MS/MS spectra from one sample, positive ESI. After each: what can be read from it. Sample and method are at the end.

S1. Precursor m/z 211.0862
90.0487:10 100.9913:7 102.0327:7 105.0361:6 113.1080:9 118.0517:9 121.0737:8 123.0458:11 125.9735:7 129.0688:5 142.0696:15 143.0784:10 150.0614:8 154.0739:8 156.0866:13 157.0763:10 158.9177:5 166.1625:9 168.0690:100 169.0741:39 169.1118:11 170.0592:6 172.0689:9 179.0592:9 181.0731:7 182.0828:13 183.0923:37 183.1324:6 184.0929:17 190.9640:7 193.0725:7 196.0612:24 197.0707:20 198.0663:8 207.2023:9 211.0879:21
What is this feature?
Ion C13H11N2O+, likely [M+H]+ of C13H10N2O; structure open. (p = 0.96). RT 1.5 min.
Chance of each structure: Pyocyanin, C[n+]1c2ccccc2nc2c([O-])cccc21 as [M+H]+ 34%; C[n+]1c2ccccc2nc2cc(O)ccc21 as [M]+ 6%; not listed 60%
Peak assignments: 102.0327 = C7H4N+; 129.0688 = C10H9+; 157.0763 = C10H9N2+; 168.0690 = C11H8N2+•; 170.0592 = C11H8NO+; 179.0592 = C12H7N2+; 182.0828 = C12H10N2+•; 183.0923 = C12H11N2+; 197.0707 = C12H9N2O+; 211.0879 = C13H11N2O+ precursor

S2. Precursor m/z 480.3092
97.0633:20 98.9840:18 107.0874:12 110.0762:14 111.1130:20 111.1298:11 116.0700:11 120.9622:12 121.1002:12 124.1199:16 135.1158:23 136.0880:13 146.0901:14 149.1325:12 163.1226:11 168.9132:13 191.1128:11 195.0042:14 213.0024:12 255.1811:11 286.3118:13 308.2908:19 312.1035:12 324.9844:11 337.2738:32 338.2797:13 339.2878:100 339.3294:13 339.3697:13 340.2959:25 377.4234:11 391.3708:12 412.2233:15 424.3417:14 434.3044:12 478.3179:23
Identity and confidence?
lysophosphatidylethanolamine; LPE 18:1; C23H46NO7P; [M+H]+. RT 6.0 min.
Peak assignments: 98.9840 = H4O4P+; 116.0700 = C5H10NO2+; 121.1002 = C9H13+; 135.1158 = C10H15+; 149.1325 = C11H17+; 195.0042 = C5H8O6P+; 286.3118 = C18H40NO+; 337.2738 = C21H37O3+; 339.2878 = C21H39O3+; 434.3044 = C22H45NO5P+

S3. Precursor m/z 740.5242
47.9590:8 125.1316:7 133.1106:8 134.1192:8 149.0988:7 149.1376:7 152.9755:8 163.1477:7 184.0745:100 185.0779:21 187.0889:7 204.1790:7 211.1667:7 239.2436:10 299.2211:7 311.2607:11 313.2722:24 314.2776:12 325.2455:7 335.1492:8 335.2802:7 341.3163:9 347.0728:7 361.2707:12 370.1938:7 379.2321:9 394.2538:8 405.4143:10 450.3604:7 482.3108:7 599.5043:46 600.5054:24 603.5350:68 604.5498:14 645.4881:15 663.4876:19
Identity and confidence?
Composition C41H75NO8P+; not identified further. (p = 0.95). RT 9.2 min.
Peak assignments: 125.1316 = C9H17+; 163.1477 = C12H19+; 184.0745 = C12H10NO+; 299.2211 = C17H31O4+; 311.2607 = C22H33N+•; 313.2722 = C19H37O3+; 335.2802 = C18H39O5+; 394.2538 = C29H32N+; 599.5043 = C39H67O4+; 603.5350 = C39H71O4+

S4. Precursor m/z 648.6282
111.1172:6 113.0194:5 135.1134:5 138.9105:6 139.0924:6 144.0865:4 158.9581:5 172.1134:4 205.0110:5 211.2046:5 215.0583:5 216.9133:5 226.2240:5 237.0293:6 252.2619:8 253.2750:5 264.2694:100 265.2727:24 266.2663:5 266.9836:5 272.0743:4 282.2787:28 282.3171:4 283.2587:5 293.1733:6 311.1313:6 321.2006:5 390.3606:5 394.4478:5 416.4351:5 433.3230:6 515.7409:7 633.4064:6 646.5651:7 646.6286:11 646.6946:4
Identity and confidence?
Head-group and chain ions give ceramide: Cer 18:1;O2/24:1, C42H81NO3, [M+H]+. Double-bond positions are not determined. RT 13.0 min.
Peak assignments: 111.1172 = C8H15+; 211.2046 = C14H27O+; 264.2694 = C18H34N+; 282.2787 = C18H36NO+; 282.3171 = C19H40N+

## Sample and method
Species named by the depositors: Pseudomonas aeruginosa group
MS platform: maXis
Study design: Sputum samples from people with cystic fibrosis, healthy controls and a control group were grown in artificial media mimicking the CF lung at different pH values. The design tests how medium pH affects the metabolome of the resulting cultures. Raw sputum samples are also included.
Health: cystic fibrosis
Setting: pH 7.5
Material: sputum culture in artificial CF medium
Data set: WinCF pH Experiments
